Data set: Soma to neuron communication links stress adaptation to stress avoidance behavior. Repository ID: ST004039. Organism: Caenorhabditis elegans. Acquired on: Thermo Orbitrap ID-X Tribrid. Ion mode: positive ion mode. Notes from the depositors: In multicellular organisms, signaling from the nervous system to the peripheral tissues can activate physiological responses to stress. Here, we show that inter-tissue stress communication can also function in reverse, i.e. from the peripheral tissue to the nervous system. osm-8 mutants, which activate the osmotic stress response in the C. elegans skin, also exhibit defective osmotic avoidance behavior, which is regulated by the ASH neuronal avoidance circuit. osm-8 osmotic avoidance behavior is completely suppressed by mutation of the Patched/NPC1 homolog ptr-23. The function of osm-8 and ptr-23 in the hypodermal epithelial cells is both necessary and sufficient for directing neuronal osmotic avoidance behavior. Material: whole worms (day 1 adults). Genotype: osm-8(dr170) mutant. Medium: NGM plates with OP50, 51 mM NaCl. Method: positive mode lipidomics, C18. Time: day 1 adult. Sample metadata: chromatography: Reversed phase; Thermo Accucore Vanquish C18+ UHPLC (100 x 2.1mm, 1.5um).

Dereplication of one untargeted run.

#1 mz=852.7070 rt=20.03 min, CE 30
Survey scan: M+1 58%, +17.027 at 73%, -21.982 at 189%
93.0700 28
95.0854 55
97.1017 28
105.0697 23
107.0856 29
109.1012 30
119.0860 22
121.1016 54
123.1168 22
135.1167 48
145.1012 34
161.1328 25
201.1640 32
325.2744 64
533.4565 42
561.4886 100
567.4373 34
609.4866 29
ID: Ion formula C54H94NO6+; adduct and structure open. Class: Glycerolipids.
Peak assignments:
  93.0700 C7H9+
  95.0854 C7H11+
  97.1017 C7H13+
  105.0697 C8H9+
  107.0856 C8H11+
  109.1012 C8H13+
  119.0860 C9H11+
  121.1016 C9H13+
  123.1168 C9H15+
  135.1167 C10H15+
  145.1012 C11H13+
  161.1328 C12H17+
  201.1640 C15H21+
  533.4565 C34H61O4+
  561.4886 C39H63NO+•
  609.4866 C40H65O4+

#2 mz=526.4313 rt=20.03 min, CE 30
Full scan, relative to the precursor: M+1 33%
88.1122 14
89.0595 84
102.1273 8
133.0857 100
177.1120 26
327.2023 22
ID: C27H60NO8+; most likely C27H56O8 as [M+NH4]+. No structure assigned. Class: Organooxygen compounds.
Structure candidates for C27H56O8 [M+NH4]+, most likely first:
  0.19 CCCCCCCCCCCCCOCCOCCOCCOCCOCCOCCOCCO
  0.10 CCCCCCCCCCCC(C)OCCOCCOCCOCCOCCOCCOCCO (in silico)
  0.71 not listed

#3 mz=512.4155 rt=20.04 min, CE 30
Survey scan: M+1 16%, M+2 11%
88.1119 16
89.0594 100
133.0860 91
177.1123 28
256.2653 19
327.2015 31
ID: C26H58NO8+; most likely C26H54O8 as [M+NH4]+. No structure assigned. Class: Organooxygen compounds.
Structure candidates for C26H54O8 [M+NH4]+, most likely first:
  0.30 Dodecylheptaglycol, CCCCCCCCCCCCOCCOCCOCCOCCOCCOCCOCCO
  0.05 CCCCCCCCCCC(C)OCCOCCOCCOCCOCCOCCOCCO (in silico)
  0.65 not listed
Peak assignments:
  89.0594 C4H9O2+
  133.0860 C6H13O3+
  177.1123 C8H17O4+
  327.2015 C14H31O8+

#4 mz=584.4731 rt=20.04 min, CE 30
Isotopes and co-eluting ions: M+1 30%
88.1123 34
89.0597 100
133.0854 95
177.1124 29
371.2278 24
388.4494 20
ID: Ion formula C30H66NO9+; adduct and structure open. Class: Organooxygen compounds.
Peak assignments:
  89.0597 C4H9O2+
  133.0854 C6H13O3+
  177.1124 C8H17O4+
  371.2278 C16H35O9+

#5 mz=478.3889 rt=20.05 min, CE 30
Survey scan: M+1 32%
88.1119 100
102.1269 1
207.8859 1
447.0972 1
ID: Ion formula C29H52NO4+; adduct and structure open. Class: Steroids and steroid derivatives.
Peak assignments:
  88.1119 C5H14N+

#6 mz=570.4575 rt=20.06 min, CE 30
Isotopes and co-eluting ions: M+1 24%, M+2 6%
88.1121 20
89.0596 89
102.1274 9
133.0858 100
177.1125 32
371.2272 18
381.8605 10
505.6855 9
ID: Ion formula C29H64NO9+; adduct and structure open. Class: Organooxygen compounds.
Peak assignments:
  89.0596 C4H9O2+
  133.0858 C6H13O3+
  177.1125 C8H17O4+
  371.2272 C16H35O9+

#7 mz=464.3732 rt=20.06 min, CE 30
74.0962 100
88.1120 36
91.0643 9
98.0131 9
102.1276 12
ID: Ion formula C28H50NO4+; adduct and structure open.
Peak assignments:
  74.0962 C4H12N+
  88.1120 C5H14N+
  102.1276 C6H16N+

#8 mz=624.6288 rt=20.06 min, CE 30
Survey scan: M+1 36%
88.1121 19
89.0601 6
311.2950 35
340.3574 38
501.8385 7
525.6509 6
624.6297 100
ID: Ion formula C40H82NO3+; adduct and structure open.
Peak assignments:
  88.1121 C5H14N+
  340.3574 C22H46NO+
  624.6297 C40H82NO3+ (precursor)

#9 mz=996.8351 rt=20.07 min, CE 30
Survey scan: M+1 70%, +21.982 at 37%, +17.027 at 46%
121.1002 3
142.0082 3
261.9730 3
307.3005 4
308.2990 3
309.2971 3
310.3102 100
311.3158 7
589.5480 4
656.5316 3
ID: Unassigned.

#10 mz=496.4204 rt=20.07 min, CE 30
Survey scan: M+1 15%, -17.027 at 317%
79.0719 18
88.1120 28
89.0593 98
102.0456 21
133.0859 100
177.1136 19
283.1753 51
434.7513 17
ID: Ion formula C26H58NO7+; adduct and structure open.
Peak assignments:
  102.0456 C8H6+•
  283.1753 C12H27O7+

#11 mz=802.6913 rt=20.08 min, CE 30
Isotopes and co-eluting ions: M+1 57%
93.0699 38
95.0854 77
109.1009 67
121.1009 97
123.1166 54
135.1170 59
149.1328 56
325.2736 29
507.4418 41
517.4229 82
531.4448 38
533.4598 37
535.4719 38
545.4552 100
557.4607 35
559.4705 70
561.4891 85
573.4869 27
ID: Ion formula C50H92NO6+; adduct and structure open. Class: Glycerolipids.
Peak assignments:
  93.0699 C7H9+
  95.0854 C7H11+
  109.1009 C8H13+
  121.1009 C9H13+
  123.1166 C9H15+
  135.1170 C10H15+
  149.1328 C11H17+
  325.2736 C20H37O3+
  517.4229 C33H57O4+
  535.4719 C34H63O4+
  545.4552 C35H61O4+
  559.4705 C36H63O4+
  573.4869 C37H65O4+

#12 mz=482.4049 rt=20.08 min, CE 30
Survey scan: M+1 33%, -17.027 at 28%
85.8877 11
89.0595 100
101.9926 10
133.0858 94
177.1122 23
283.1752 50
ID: C25H56NO7+; most likely C25H52O7 as [M+NH4]+. No structure assigned. Class: Organooxygen compounds.
Structure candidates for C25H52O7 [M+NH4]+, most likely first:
  0.28 CCCCCCCCCCCCCOCCOCCOCCOCCOCCOCCO
  0.06 CCCCCCCCCCCC(C)OCCOCCOCCOCCOCCOCCO (in silico)
  0.66 not listed
Peak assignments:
  283.1752 C12H27O7+

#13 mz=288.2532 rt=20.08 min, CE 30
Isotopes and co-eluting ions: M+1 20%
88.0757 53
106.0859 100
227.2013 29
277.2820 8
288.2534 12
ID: [M+H]+ of C16H33NO3: Lauryl diethanolamide, CCCCCCCCCCCC(=O)N(CCO)CCO, or an isomer much like it. Class: Fatty Acyls.
Structure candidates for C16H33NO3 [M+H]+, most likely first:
  0.16 Lauryl diethanolamide, CCCCCCCCCCCC(=O)N(CCO)CCO
  0.84 not listed
Peak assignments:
  88.0757 C4H10NO+
  106.0859 C4H12NO2+
  288.2534 C16H34NO3+ (precursor)

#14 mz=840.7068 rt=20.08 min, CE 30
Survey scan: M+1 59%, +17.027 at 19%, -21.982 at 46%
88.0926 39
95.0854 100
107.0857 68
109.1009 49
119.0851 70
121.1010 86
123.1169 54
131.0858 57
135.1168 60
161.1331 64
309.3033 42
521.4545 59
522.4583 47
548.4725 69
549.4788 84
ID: C53H94NO6+; most likely C53H90O6 as [M+NH4]+. No structure assigned. Class: Glycerolipids.
Peak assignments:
  95.0854 C7H11+
  107.0857 C8H11+
  109.1009 C8H13+
  119.0851 C9H11+
  121.1010 C9H13+
  123.1169 C9H15+
  131.0858 C10H11+
  135.1168 C10H15+
  161.1331 C12H17+
  521.4545 C33H61O4+

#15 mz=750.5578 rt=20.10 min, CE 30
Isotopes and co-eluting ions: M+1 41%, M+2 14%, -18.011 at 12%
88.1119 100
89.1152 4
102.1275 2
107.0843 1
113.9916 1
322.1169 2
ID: Not annotated.

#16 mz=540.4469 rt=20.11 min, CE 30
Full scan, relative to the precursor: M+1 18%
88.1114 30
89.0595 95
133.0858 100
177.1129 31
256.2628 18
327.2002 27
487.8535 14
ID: Ion formula C28H62NO8+; adduct and structure open. Class: Organooxygen compounds.
Peak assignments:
  256.2628 C16H34NO+
  327.2002 C14H31O8+

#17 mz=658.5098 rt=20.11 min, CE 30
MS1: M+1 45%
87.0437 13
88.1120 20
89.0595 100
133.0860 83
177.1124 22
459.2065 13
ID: Ion formula C33H72NO11+; adduct and structure open. Class: Organooxygen compounds.
Peak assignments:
  87.0437 C4H7O2+
  89.0595 C4H9O2+
  133.0860 C6H13O3+
  177.1124 C8H17O4+

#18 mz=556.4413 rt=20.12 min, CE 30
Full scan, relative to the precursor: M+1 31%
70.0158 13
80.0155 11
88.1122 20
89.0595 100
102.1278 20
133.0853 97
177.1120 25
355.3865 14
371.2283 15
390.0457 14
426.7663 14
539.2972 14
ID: Ion formula C28H62NO9+; adduct and structure open. Class: Organooxygen compounds.
Peak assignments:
  89.0595 C4H9O2+
  133.0853 C6H13O3+
  177.1120 C8H17O4+

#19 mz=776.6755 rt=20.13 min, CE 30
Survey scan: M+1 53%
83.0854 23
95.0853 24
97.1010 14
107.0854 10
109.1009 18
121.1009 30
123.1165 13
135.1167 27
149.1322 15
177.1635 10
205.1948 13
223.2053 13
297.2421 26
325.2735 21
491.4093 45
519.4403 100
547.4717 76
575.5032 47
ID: Level 3: TG 45:3 | C48H86O6 | [M+NH4]+.
Peak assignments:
  83.0854 C6H11+
  95.0853 C7H11+
  97.1010 C7H13+
  107.0854 C8H11+
  109.1009 C8H13+
  121.1009 C9H13+
  123.1165 C9H15+
  135.1167 C10H15+
  149.1322 C11H17+
  177.1635 C13H21+
  205.1948 C15H25+
  223.2053 C15H27O+
  297.2421 C18H33O3+
  325.2735 C20H37O3+
  491.4093 C31H55O4+
  519.4403 C33H59O4+
  547.4717 C35H63O4+
  575.5032 C37H67O4+

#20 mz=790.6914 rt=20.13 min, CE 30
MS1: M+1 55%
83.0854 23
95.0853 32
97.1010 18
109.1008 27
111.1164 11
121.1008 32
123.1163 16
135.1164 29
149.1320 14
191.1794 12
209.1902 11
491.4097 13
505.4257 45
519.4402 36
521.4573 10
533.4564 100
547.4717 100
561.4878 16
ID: [M+NH4]+ of TG 46:3, C49H88O6 (rule-based lipid annotation).
Peak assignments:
  83.0854 C6H11+
  95.0853 C7H11+
  97.1010 C7H13+
  109.1008 C8H13+
  111.1164 C8H15+
  121.1008 C9H13+
  123.1163 C9H15+
  135.1164 C10H15+
  149.1320 C11H17+
  191.1794 C14H23+
  209.1902 C14H25O+
  491.4097 C31H55O4+
  505.4257 C32H57O4+
  519.4402 C33H59O4+
  533.4564 C34H61O4+
  547.4717 C35H63O4+
  561.4878 C36H65O4+

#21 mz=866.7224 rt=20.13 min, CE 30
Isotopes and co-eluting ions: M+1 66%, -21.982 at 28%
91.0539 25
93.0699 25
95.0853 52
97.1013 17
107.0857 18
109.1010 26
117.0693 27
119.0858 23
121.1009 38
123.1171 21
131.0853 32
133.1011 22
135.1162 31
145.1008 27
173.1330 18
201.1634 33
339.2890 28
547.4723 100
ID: C55H96NO6+; most likely C55H92O6 as [M+NH4]+. No structure assigned. Class: Glycerolipids.
Peak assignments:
  91.0539 C7H7+
  93.0699 C7H9+
  95.0853 C7H11+
  97.1013 C7H13+
  107.0857 C8H11+
  109.1010 C8H13+
  117.0693 C9H9+
  119.0858 C9H11+
  121.1009 C9H13+
  123.1171 C9H15+
  131.0853 C10H11+
  133.1011 C10H13+
  135.1162 C10H15+
  145.1008 C11H13+
  173.1330 C13H17+
  201.1634 C15H21+
  339.2890 C21H39O3+
  547.4723 C35H63O4+

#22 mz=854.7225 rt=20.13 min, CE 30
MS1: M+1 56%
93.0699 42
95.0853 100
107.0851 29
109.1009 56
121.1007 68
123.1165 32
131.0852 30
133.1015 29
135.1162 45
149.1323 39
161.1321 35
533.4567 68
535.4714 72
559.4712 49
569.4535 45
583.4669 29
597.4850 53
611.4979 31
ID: Lipid: TG 51:6 (C54H92O6, [M+NH4]+).
Peak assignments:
  93.0699 C7H9+
  95.0853 C7H11+
  107.0851 C8H11+
  109.1009 C8H13+
  121.1007 C9H13+
  123.1165 C9H15+
  131.0852 C10H11+
  133.1015 C10H13+
  135.1162 C10H15+
  149.1323 C11H17+
  161.1321 C12H17+
  533.4567 C34H61O4+
  535.4714 C34H63O4+
  559.4712 C36H63O4+
  597.4850 C39H65O4+

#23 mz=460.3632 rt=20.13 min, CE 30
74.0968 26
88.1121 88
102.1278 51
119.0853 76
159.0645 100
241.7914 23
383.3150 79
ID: Ion formula C25H50NO6+; adduct and structure open.
Peak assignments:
  119.0853 C9H11+
  159.0645 C7H11O4+
  383.3150 C23H43O4+ (loss of C2H7NO2)

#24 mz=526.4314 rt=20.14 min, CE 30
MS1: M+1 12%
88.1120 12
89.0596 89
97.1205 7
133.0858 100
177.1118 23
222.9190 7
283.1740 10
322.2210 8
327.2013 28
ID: C27H60NO8+; most likely C27H56O8 as [M+NH4]+. No structure assigned. Class: Organooxygen compounds.
Structure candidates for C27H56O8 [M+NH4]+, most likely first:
  0.19 CCCCCCCCCCCCCOCCOCCOCCOCCOCCOCCOCCO
  0.10 CCCCCCCCCCCC(C)OCCOCCOCCOCCOCCOCCOCCO (in silico)
  0.71 not listed
Peak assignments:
  283.1740 C12H27O7+
  327.2013 C14H31O8+

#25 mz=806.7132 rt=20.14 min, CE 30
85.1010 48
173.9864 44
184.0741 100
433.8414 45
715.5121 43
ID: Unknown.

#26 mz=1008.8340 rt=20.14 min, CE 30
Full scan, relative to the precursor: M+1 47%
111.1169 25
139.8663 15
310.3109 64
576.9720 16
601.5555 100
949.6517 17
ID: Unknown.

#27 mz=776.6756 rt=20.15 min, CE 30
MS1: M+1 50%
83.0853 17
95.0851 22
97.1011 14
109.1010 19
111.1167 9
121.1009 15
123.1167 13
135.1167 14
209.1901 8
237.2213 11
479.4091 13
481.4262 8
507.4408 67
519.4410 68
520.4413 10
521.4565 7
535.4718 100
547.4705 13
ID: [M+NH4]+ of TG 45:3, C48H86O6 (rule-based lipid annotation).
Peak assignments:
  83.0853 C6H11+
  95.0851 C7H11+
  97.1011 C7H13+
  109.1010 C8H13+
  111.1167 C8H15+
  121.1009 C9H13+
  123.1167 C9H15+
  135.1167 C10H15+
  209.1901 C14H25O+
  237.2213 C16H29O+
  479.4091 C30H55O4+
  507.4408 C32H59O4+
  519.4410 C33H59O4+
  521.4565 C33H61O4+
  535.4718 C34H63O4+
  547.4705 C35H63O4+

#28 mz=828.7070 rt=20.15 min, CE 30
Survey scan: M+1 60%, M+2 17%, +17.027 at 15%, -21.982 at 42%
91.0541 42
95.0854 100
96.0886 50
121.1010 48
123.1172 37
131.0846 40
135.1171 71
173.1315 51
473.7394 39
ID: Best ion formula, uncertain: C52H94NO6+.
Peak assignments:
  91.0541 C7H7+
  95.0854 C7H11+
  121.1010 C9H13+
  123.1172 C9H15+
  131.0846 C10H11+
  135.1171 C10H15+
  173.1315 C13H17+

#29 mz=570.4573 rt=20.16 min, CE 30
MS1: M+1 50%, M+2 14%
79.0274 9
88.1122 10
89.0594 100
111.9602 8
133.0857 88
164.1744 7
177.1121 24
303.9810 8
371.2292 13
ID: C29H64NO9+; most likely C29H60O9 as [M+NH4]+. No structure assigned. Class: Organooxygen compounds.
Structure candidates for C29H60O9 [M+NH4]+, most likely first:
  0.26 CCCCCCCCCCCC(C)OCCOCCOCCOCCOCCOCCOCCOCCO
  0.14 CCCCCCCCCCCCCOCCOCCOCCOCCOCCOCCOCCOCCO
  0.04 CCCCCCCCCCC(CC)OCCOCCOCCOCCOCCOCCOCCOCCO (in silico)
  0.03 CCCCCCC(CCCCCC)OCCOCCOCCOCCOCCOCCOCCOCCO (in silico)
  0.53 not listed
Peak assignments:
  89.0594 C4H9O2+
  133.0857 C6H13O3+
  177.1121 C8H17O4+
